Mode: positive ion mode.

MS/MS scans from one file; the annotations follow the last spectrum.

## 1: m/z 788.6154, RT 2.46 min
86.096 = 5 (C5H12N+)
184.073 = 100 (C5H15NO4P+)
## 2: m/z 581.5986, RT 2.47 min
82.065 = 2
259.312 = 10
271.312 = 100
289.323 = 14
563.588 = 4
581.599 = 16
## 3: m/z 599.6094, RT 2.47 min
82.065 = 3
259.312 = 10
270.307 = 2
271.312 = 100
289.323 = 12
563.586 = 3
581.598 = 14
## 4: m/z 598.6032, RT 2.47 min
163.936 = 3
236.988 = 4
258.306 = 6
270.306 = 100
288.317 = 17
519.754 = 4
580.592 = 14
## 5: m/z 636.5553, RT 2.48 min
67.054 = 20 (C5H7+)
69.070 = 18 (C5H9+)
71.086 = 4 (C5H11+)
79.054 = 5 (C6H7+)
81.070 = 28 (C6H9+)
83.086 = 17 (C6H11+)
93.070 = 7 (C7H9+)
95.086 = 28 (C7H11+)
97.101 = 13 (C7H13+)
107.085 = 7 (C8H11+)
109.101 = 16 (C8H13+)
111.117 = 5 (C8H15+)
121.101 = 9 (C9H13+)
123.117 = 7 (C9H15+)
135.117 = 8 (C10H15+)
149.133 = 6 (C11H17+)
245.226 = 5 (C18H29+)
263.238 = 8 (C18H31O+)
265.253 = 5 (C18H33O+)
337.273 = 100 (C21H37O3+)
339.289 = 99 (C21H39O3+)
601.519 = 66 (C39H69O4+ loss of H2O + NH3)
## 6: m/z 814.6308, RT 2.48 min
86.096 = 5 (C5H12N+)
184.073 = 100 (C5H15NO4P+)
## 7: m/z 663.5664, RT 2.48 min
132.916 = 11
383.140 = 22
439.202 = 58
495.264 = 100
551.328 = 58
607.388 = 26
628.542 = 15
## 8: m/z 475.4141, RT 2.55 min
71.086 = 6 (C5H11+)
85.101 = 4
107.049 = 100 (C7H7O+)
121.065 = 4 (C8H9O+)
149.060 = 58 (C9H9O2+)
163.112 = 14 (C11H15O+)
167.070 = 10 (C9H11O3+)
205.122 = 3
## 9: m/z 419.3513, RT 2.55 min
71.086 = 6 (C5H11+)
85.101 = 4
107.049 = 100 (C7H7O+)
121.065 = 4 (C8H9O+)
149.060 = 18 (C9H9O2+)
167.070 = 2
## 10: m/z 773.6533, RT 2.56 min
86.096 = 7 (C5H12N+)
125.000 = 5 (C2H6O4P+)
184.073 = 100 (C5H15NO4P+)
## 11: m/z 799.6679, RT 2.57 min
60.081 = 2
86.096 = 9 (C5H12N+)
125.000 = 4 (C2H6O4P+)
184.073 = 100 (C5H15NO4P+)
## 12: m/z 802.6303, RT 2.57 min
86.097 = 9 (C5H12N+)
125.000 = 4 (C2H6O4P+)
184.073 = 100 (C5H15NO4P+)
185.077 = 5
802.635 = 6 (precursor)
## 13: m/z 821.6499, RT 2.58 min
86.096 = 34 (C5H12N+)
146.982 = 36 (C2H5NaO4P+)
187.194 = 3
214.911 = 45
272.824 = 3
305.356 = 4
638.585 = 100 (C41H77NNaO2+)
658.177 = 4
762.437 = 4
762.578 = 59 (C43H82NNaO6P+ loss of C3H9N)
821.652 = 66 (precursor)
## 14: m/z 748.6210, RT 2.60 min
86.097 = 7 (C5H12N+)
125.000 = 3
184.073 = 100 (C5H15NO4P+)
748.622 = 8 (precursor)
## 15: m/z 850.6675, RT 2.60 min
86.096 = 8 (C5H12N+)
125.000 = 4
184.073 = 100 (C5H15NO4P+)
219.758 = 2
## 16: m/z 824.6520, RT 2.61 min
86.097 = 5 (C5H12N+)
184.073 = 100 (C5H15NO4P+)
193.130 = 6
## 17: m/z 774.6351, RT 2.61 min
86.097 = 4 (C5H12N+)
184.073 = 100 (C5H15NO4P+)
## 18: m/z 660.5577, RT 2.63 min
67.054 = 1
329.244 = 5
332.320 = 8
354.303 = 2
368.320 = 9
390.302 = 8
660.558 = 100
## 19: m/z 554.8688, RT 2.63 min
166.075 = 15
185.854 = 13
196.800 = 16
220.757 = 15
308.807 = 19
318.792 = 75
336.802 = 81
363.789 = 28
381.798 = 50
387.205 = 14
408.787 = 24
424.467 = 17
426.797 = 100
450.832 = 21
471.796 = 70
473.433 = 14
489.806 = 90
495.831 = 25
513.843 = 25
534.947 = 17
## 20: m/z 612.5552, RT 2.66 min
67.054 = 6 (C5H7+)
69.070 = 11 (C5H9+)
71.086 = 11 (C5H11+)
81.070 = 12 (C6H9+)
83.086 = 15 (C6H11+)
85.101 = 10 (C6H13+)
93.070 = 3
95.085 = 16 (C7H11+)
97.101 = 11 (C7H13+)
109.101 = 9 (C8H13+)
111.117 = 3
119.835 = 2
121.101 = 4
123.117 = 2
135.117 = 3
239.238 = 3
265.252 = 2
313.273 = 100 (C19H37O3+)
339.289 = 88 (C21H39O3+)
577.519 = 69 (C37H69O4+ loss of H2O + NH3)

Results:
1 (788.6154): Lipid PC 36:1 (C44H86NO8P, [M+H]+); chains and positions are not fixed.
2 (581.5986): No confident match or formula.
3 (599.6094): No annotation.
4 (598.6032): No confident match or formula.
5 (636.5553): diacylglycerol; DG 18:1_18:2; C39H70O5; [M+NH4]+.
6 (814.6308): Likely formula C46H88NO8P ([M+H]+, ion C46H89NO8P+). Likely class: Glycerophospholipids.
7 (663.5664): No confident match or formula.
8 (475.4141): The ion is C31H55O3+. Likely class: Fatty Acyls.
9 (419.3513): The ion is C27H47O3+. Likely class: Fatty Acyls.
10 (773.6533): Likely formula C44H89N2O6P ([M+H]+, ion C44H90N2O6P+). Likely class: Sphingolipids.
11 (799.6679): SM 41:2;O2, C46H91N2O6P, [M+H]+; sphingomyelin by its class-specific fragments.
12 (802.6303): phosphatidylcholine; PC 37:1; C45H88NO8P; [M+H]+.
13 (821.6499): Likely formula C46H91N2O6P ([M+Na]+, ion C46H91N2NaO6P+). Likely class: Sphingolipids.
14 (748.6210): Lipid PC O-34:0 (C42H86NO7P, [M+H]+); chains and positions are not fixed.
15 (850.6675): Lipid: PC O-42:5 (C50H92NO7P, [M+H]+).
16 (824.6520): Likely formula C48H90NO7P ([M+H]+, ion C48H91NO7P+). Likely class: Glycerophospholipids.
17 (774.6351): Likely formula C44H88NO7P ([M+H]+, ion C44H89NO7P+). Likely class: Glycerophospholipids.
18 (660.5577): No confident match or formula.
19 (554.8688): Unknown.
20 (612.5552): diacylglycerol; DG 16:0_18:1; C37H70O5; [M+NH4]+.
